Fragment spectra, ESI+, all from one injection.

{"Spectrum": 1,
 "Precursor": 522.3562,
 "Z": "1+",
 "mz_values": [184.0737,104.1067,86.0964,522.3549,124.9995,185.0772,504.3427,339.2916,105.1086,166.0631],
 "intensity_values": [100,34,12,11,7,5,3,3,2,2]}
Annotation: Fragments: 184.0737 C5H15NO4P+, 124.9995 C2H6O4P+, 104.1067 C5H14NO+, 86.0964 C5H12N+. [M+H]+ of LPC 18:1, C26H52NO7P (rule-based lipid annotation). Retention time: 6.3 min.

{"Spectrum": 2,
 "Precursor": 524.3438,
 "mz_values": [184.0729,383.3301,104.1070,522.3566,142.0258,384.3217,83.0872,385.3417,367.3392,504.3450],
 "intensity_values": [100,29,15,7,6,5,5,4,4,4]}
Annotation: Not annotated. Retention time: 6.4 min.

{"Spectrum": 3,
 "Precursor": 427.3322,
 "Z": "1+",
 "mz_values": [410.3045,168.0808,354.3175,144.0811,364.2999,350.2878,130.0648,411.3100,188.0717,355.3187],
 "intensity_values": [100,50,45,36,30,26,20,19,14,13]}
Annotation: Peaks explained: 410.3045 C27H40NO2+, 354.3175 C25H40N+, 168.0808 C12H10N+, 144.0811 C10H10N+. Ion formula C27H43N2O2+; adduct and structure open. Retention time: 6.4 min.

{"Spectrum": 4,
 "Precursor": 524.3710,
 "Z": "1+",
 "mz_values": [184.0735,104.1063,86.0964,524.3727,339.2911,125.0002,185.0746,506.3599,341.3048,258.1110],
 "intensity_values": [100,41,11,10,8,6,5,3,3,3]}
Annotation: Peaks explained: 184.0735 C5H15NO4P+, 104.1063 C5H14NO+, 86.0964 C5H12N+. Lipid: LPC 18:0 (C26H54NO7P, [M+H]+). Retention time: 6.6 min.

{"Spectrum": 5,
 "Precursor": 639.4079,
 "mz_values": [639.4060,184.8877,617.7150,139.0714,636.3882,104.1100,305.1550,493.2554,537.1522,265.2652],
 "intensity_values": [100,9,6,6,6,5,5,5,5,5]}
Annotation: Not annotated. Retention time: 6.6 min.

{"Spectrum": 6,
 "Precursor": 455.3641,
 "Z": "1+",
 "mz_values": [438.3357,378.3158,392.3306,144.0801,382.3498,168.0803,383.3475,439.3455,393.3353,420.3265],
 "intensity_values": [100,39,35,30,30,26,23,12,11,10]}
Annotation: Fragments: 438.3357 C29H44NO2+, 378.3158 C27H40N+. C29H47N2O2+; most likely C29H46N2O2 as [M+H]+. No structure assigned. Retention time: 6.6 min.
Possible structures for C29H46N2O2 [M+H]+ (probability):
  CCCCCCCCCCCCCCCCCC1NC(C(=O)O)Cc2c1[nH]c1ccccc21 (in silico) (0.20)
  something else (0.80)

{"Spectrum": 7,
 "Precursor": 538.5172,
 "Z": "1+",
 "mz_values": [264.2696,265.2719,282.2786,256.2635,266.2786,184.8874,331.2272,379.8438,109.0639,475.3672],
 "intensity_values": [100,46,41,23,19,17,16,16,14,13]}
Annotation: Peaks explained: 282.2786 C18H36NO+, 264.2696 C18H34N+, 256.2635 C16H34NO+. [M+H]+ of Cer 18:1;O2/16:0, C34H67NO3 (rule-based lipid annotation). Double-bond positions are not determined. Retention time: 6.8 min.

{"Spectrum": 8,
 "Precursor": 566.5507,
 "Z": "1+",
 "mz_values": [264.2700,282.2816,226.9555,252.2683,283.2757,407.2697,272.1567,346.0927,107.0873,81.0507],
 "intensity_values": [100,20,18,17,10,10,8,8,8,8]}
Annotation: Fragment formulas: 264.2700 C18H34N+, 252.2683 C17H34N+. Lipid: Cer 18:1;O2/18:0 (C36H71NO3, [M+H]+). Double-bond positions are not determined. Retention time: 6.8 min.

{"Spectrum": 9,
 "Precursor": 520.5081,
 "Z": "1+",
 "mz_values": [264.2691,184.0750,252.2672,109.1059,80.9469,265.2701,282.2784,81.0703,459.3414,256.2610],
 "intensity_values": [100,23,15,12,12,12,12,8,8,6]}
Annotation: Fragments: 282.2784 C18H36NO+, 264.2691 C18H34N+, 252.2672 C17H34N+, 81.0703 C6H9+. Level 3: Cer 18:1;O2/16:0 | C34H67NO3 | [M+H-H2O]+. Double-bond positions are not determined. Retention time: 6.9 min.

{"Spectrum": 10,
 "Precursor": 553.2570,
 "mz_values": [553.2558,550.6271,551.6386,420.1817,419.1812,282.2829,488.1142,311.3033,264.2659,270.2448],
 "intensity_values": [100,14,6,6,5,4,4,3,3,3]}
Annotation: No confident match or formula. Retention time: 6.9 min.

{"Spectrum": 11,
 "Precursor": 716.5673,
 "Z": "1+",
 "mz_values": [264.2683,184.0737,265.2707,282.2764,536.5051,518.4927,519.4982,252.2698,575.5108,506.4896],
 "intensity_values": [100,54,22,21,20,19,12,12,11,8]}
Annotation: C40H77NO9, [M+H]+: HexCer 34:1;O3 or an isomer (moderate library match). Sum composition; the individual chains are not resolved. Retention time: 7.0 min.

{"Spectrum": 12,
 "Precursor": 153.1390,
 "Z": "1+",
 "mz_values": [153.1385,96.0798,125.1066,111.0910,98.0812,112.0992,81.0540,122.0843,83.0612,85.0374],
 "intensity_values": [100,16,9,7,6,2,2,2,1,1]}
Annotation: Peaks explained: 125.1066 C7H13N2+, 111.0910 C6H11N2+, 96.0798 C6H10N+, 83.0612 C4H7N2+. Ion formula C9H17N2+; adduct and structure open. Likely class: Azepanes. Retention time: 7.0 min.

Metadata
Organism or sample type: Bacteroides dorei
MS platform: maXis
Study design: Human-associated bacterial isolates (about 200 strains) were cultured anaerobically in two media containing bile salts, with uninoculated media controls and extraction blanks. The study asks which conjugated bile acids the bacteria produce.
Medium: fecal culture medium with bile salts
Method: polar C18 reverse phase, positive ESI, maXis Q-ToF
Strain: Bacteroides dorei CL02T00C15
Extract: methanol
Material: bacterial culture
Time: 72 h anaerobic incubation
Project: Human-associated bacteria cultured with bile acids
